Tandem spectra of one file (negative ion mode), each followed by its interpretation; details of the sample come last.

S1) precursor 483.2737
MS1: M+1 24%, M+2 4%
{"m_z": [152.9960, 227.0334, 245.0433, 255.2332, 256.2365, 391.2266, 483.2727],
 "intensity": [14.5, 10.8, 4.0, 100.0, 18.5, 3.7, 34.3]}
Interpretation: Level 3: LPG 16:0 | C22H45O9P | [M-H]-. Observed at 7.1 min.
Fragment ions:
152.9960 C3H6O5P-
227.0334 C6H12O7P-
245.0433 C6H14O8P-
255.2332 C16H31O2-
483.2727 precursor

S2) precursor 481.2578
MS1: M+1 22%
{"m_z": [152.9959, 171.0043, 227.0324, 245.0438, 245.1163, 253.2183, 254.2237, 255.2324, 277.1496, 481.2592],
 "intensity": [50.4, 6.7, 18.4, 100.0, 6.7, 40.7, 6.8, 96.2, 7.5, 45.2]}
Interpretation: lysophosphatidylglycerol; LPG 16:1; C22H43O9P; [M-H]-. Observed at 7.0 min.
Fragment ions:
152.9959 C3H6O5P-
227.0324 C6H12O7P-
245.0438 C6H14O8P-
245.1163 C8H22O6P-
253.2183 C16H29O2-
255.2324 C16H31O2-
481.2592 precursor

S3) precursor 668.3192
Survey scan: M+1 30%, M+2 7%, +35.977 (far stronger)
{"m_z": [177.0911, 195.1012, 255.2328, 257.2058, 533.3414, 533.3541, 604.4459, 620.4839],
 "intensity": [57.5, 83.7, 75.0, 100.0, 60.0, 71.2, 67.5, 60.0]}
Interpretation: Level 4: C37H44FN7O2S | [M-H]-. Observed at 11.0 min.
Fragment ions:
255.2328 C16H31O2-
257.2058 C14H29N2S-
533.3541 C35H43N5-•

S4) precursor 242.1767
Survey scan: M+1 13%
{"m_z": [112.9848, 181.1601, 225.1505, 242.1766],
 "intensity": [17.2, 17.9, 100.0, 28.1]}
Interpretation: Ion C13H24NO3-, likely [M-H]- of C13H25NO3; structure open. (p = 0.96). Observed at 9.6 min.
Structure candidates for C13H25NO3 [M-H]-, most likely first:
13-amino-13-oxotridecanoic acid, NC(=O)CCCCCCCCCCCC(=O)O (in silico): 0.18
none of these: 0.82
Fragment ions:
181.1601 C12H21O- (loss of CH3NO2)
225.1505 C13H21O3- (loss of NH3)
242.1766 precursor

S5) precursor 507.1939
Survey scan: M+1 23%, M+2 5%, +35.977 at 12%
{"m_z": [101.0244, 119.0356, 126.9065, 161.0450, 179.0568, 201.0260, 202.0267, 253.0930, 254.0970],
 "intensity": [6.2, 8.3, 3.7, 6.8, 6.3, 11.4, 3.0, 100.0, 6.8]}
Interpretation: Ion formula C18H35O16-; adduct and structure open. (p = 0.98). Observed at 0.5 min.
Fragment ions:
101.0244 C4H5O3-
119.0356 C4H7O4-
161.0450 C6H9O5-
179.0568 C6H11O6-
201.0260 C4H9O9-
253.0930 C9H17O8-

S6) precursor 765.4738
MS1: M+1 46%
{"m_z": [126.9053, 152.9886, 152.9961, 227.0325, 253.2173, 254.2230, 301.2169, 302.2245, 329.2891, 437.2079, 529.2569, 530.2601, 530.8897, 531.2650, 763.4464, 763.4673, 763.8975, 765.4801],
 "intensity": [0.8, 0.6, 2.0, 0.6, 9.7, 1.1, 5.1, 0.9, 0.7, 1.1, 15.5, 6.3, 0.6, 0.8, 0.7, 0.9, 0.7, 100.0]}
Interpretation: Level 3: PG 16:1_20:5 | C42H71O10P | [M-H]-. Observed at 9.5 min.
Fragment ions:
152.9961 C3H6O5P-
227.0325 C6H12O7P-
253.2173 C16H29O2-
301.2169 C20H29O2-
529.2569 C26H42O9P-
765.4801 precursor

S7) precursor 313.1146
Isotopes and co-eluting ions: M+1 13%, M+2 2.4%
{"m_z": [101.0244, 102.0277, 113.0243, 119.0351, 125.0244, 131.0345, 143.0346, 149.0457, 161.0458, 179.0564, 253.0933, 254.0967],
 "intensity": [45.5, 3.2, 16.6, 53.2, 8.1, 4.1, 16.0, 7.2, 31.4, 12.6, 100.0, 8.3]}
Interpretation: Ion C11H21O10-, likely [M+CH3COO]- of C9H18O8; structure open. (p = 0.97). Observed at 0.4 min.
Structure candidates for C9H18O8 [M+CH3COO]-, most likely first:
3-(2,3-dihydroxypropoxy)-6-(hydroxymethyl)oxane-2,4,5-triol, OCC(O)COC1C(O)OC(CO)C(O)C1O: 0.19
OCC(O)COC1OC(CO)C(O)C(O)C1O: 0.12
2-(alpha-galactosyl)glycerol, OCC(CO)OC1OC(CO)C(O)C(O)C1O: 0.09
6-(2,3-dihydroxypropoxymethyl)oxane-2,3,4,5-tetrol, OCC(O)COCC1OC(O)C(O)C(O)C1O: 0.03
none of these: 0.57
Fragment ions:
101.0244 C4H5O3-
113.0243 C5H5O3-
119.0351 C4H7O4-
125.0244 C6H5O3-
131.0345 C5H7O4-
143.0346 C6H7O4-
149.0457 C5H9O5-
161.0458 C6H9O5-
179.0564 C6H11O6-
253.0933 C9H17O8- (loss of C2H4O2)

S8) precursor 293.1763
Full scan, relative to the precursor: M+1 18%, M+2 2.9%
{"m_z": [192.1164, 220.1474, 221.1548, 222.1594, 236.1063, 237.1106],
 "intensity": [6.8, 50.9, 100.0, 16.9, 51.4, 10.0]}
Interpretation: Ion formula C17H25O4-; adduct and structure open. (p = 1.00). Observed at 5.5 min.
Fragment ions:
220.1474 C14H20O2-•
221.1548 C14H21O2- (loss of C3H4O2)
236.1063 C13H16O4-•

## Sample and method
Sample origin: Asparagopsis taxiformis
MS platform: Bruker timsTOF
Preparation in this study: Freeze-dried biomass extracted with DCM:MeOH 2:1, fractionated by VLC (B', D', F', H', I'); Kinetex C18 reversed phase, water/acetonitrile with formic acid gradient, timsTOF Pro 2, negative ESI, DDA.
Run details: time: Winter; material: gametophyte thalli; sampling year: 2022; sample source: sample; fractiontype: I'
Title: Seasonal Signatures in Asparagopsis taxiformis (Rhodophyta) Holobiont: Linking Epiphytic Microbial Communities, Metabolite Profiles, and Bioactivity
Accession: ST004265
